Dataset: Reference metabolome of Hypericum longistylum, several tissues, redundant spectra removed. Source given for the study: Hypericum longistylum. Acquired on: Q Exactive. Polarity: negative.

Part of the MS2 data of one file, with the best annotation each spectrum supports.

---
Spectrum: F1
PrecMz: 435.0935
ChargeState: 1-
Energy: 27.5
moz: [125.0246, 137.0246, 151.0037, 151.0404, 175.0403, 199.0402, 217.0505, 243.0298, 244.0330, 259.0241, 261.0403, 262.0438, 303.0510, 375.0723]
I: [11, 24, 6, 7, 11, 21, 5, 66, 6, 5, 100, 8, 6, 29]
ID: Ion formula C20H19O11-; adduct and structure open. Likely class: Organooxygen compounds.

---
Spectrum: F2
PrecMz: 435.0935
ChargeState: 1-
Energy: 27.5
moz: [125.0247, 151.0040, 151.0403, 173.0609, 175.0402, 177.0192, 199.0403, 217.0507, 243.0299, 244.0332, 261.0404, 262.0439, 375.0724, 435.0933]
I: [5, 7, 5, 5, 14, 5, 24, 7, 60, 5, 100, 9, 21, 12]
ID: Ion formula C20H19O11-; adduct and structure open. Likely class: Organooxygen compounds.

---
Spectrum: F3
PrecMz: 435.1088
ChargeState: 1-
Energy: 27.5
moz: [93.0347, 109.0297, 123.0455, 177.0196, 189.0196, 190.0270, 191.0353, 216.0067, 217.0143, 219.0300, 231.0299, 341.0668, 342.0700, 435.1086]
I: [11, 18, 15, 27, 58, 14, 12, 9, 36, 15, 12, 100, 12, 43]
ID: Likely formula C24H20O8 ([M-H]-, ion C24H19O8-). Likely class: Flavonoids.
Structure candidates for C24H20O8 [M-H]-, most likely first: O=C1CC(c2ccc(O)cc2)c2c(O)cc3c(c2O1)CC(O)C(c1ccc(O)c(O)c1)O3 (in silico) 0.09; O=C1CC(c2ccc(O)cc2)c2c(cc(O)c3c2OC(c2ccc(O)c(O)c2)C(O)C3)O1 0.08; other 0.83

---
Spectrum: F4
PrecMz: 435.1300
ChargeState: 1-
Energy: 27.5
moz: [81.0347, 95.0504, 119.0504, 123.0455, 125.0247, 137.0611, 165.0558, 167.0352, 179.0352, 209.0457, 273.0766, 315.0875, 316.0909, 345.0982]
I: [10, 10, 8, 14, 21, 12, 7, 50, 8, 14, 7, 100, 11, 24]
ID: C21H24O10, seen as [M-H]-. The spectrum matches Nothofagin, O=C(CCc1ccc(O)cc1)c1c(O)cc(O)c(C2OC(CO)C(O)C(O)C2O)c1O (MSI level 2). (Linear 1,3-diarylpropanoids)

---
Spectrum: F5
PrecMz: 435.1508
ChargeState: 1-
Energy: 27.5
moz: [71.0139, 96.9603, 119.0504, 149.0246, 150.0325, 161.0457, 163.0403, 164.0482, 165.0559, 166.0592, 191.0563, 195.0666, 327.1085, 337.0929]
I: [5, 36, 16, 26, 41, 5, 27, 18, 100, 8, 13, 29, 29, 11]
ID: Ion formula C18H27O12-; adduct and structure open.
Structure candidates for C16H24O10 [M+CH3COO]-, most likely first: COc1cc(C(O)C(O)CO)ccc1OC1OC(CO)C(O)C(O)C1O 0.18; Guaiacylglycerol 2-glucoside, COc1cc(C(O)C(CO)OC2OC(CO)C(O)C(O)C2O)ccc1O 0.08; other 0.74

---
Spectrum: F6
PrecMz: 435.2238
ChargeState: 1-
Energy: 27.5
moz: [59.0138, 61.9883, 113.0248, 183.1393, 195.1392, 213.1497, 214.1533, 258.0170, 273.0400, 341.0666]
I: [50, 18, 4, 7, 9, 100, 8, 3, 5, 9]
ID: Ion formula C20H35O10-; adduct and structure open. Likely class: Fatty Acyls.

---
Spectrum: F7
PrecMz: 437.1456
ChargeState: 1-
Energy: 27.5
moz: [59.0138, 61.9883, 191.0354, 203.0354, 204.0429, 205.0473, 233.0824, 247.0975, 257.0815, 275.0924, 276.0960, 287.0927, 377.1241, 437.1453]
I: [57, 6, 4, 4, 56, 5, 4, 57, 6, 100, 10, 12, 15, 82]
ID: Ion formula C21H25O10-; adduct and structure open.

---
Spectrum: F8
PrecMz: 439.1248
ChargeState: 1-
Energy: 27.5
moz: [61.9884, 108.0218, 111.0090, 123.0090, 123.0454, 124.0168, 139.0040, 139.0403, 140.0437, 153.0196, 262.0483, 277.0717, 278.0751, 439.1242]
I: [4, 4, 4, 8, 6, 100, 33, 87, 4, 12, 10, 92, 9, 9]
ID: Likely formula C20H24O11 ([M-H]-, ion C20H23O11-).
